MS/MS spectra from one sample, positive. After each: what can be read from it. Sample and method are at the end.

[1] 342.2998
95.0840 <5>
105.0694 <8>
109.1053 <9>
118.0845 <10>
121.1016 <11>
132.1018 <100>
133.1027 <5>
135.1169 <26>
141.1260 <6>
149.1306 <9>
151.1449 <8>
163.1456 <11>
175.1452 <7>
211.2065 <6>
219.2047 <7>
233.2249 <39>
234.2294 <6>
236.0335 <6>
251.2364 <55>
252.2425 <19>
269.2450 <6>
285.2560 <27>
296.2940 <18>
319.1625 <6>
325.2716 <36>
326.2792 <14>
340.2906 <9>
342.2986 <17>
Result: Assigned ions: 325.2716 C20H37O3+, 296.2940 C19H38NO+, 251.2364 C17H31O+, 233.2249 C17H29+, 135.1169 C10H15+, 132.1018 C6H14NO2+. Likely formula C20H39NO3 ([M+H]+, ion C20H40NO3+). Likely class: Carboxylic acids and derivatives. Estimated probability 0.76. Elutes at 8.9 min.

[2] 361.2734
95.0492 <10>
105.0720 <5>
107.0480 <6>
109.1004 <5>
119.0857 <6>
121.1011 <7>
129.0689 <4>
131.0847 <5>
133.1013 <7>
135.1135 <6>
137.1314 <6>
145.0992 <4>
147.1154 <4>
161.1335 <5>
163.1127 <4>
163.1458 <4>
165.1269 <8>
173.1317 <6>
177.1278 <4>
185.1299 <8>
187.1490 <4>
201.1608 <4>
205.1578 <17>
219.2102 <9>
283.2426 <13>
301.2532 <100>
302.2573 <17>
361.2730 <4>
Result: Fragments: 301.2532 C21H33O+, 205.1578 C14H21O+. Ion formula C23H37O3+; adduct and structure open. Estimated probability 0.99. Elutes at 9.2 min.

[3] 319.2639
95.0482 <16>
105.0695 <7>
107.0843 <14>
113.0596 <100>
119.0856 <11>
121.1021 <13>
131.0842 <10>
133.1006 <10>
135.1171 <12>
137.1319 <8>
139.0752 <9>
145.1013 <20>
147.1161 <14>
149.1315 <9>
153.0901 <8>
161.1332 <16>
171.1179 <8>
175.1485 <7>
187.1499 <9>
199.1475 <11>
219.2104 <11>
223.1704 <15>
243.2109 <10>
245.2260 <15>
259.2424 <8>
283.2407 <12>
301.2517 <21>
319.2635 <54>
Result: Peaks explained: 301.2517 C21H33O+, 145.1013 C11H13+, 113.0596 C6H9O2+. Ion formula C21H35O2+; adduct and structure open. Estimated probability 0.99. Elutes at 9.2 min.

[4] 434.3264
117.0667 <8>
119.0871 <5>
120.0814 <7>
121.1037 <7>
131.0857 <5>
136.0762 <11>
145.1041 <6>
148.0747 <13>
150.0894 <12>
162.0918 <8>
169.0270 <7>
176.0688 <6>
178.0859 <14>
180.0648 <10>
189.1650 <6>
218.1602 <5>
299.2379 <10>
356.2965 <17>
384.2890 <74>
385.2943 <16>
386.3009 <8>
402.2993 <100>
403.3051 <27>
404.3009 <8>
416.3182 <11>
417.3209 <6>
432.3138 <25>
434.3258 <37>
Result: Assigned ions: 402.2993 C25H40NO3+, 384.2890 C25H38NO2+, 356.2965 C24H38NO+, 178.0859 C10H12NO2+, 148.0747 C9H10NO+, 136.0762 C8H10NO+. Ion formula C26H44NO4+; adduct and structure open. Estimated probability 0.96. Elutes at 9.4 min.

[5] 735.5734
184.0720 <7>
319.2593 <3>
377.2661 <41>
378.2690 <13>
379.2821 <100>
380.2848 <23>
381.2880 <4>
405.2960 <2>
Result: Ion formula C42H80NaO8+; adduct and structure open. Estimated probability 0.91. Elutes at 9.4 min.

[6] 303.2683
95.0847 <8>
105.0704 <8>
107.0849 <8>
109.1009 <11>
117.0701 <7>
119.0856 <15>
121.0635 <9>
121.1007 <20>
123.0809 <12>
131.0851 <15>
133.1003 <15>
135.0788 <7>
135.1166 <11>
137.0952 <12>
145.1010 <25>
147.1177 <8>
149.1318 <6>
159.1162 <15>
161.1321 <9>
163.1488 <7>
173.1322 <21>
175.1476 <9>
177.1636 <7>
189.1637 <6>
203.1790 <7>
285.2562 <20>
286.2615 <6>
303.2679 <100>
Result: Assigned ions: 285.2562 C21H33+, 173.1322 C13H17+, 145.1010 C11H13+, 121.1007 C9H13+. Ion formula C21H35O+; adduct and structure open. Estimated probability 0.98. Elutes at 9.5 min.

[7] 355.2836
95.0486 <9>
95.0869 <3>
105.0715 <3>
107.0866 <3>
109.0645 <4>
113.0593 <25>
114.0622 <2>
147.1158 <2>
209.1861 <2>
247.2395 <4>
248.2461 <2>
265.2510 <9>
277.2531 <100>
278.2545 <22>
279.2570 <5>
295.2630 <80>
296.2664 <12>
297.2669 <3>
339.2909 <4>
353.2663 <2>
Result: Assigned ions: 295.2630 C19H35O2+, 277.2531 C19H33O+. Likely formula C21H38O4 ([M+H]+, ion C21H39O4+). Estimated probability 0.95. Elutes at 9.7 min.
Possible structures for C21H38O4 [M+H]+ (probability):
  Persenone B, CCCCCCCCCCCCCC=CC(=O)CC(O)COC(C)=O (0.45)
  C=CCCCCCCCC(O)C1CC(OC(C)=O)C(CCCCC)O1 (0.03)
  other (0.52)

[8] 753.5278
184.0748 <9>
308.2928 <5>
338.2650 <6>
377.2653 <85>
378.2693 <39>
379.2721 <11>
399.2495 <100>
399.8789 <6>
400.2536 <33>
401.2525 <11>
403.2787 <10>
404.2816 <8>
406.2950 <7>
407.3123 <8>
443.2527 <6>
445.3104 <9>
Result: No annotation. Elutes at 9.7 min.

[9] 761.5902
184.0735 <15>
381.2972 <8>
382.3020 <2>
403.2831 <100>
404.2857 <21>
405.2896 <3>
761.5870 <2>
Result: Unassigned. Elutes at 9.9 min.

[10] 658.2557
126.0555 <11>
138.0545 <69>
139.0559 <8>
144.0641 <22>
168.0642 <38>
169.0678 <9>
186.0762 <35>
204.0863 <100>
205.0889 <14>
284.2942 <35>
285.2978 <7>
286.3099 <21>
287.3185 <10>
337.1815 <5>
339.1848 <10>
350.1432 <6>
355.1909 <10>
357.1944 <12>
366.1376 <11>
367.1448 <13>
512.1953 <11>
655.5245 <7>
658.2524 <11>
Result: Fragments: 204.0863 C8H14NO5+, 138.0545 C7H8NO2+. Ion formula C26H44NO18+; adduct and structure open. Estimated probability 0.99. Elutes at 10.1 min.

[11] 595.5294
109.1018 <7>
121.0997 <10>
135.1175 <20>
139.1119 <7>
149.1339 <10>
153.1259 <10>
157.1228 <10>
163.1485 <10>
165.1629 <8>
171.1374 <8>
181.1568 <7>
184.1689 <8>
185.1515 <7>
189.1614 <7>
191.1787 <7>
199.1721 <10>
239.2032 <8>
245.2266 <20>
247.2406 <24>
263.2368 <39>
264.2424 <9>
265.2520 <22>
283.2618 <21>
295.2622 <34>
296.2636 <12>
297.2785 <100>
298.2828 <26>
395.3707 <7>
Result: Likely formula C37H70O5 ([M+H]+, ion C37H71O5+). Likely class: Fatty Acyls. Estimated probability 0.93. Elutes at 10.2 min.

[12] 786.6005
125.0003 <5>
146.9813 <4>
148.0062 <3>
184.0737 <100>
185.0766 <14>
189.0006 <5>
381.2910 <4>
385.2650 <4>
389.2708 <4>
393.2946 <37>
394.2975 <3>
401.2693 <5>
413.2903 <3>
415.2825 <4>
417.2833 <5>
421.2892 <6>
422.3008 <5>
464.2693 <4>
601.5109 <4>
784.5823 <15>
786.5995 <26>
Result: Main product ions: 421.2892 C32H37+, 184.0737 C5H15NO4P+, 125.0003 C2H6O4P+. Ion formula C44H85NO8P+; adduct and structure open. Estimated probability 1.00. Elutes at 10.3 min.

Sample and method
Sample origin: Homo sapiens
Instrument: maXis
Study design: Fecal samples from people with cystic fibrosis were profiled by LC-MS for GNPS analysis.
Material: feces
Clinical group: cystic fibrosis
Project: CF Fecal study
Keywords: cystic fibrosis, fecal
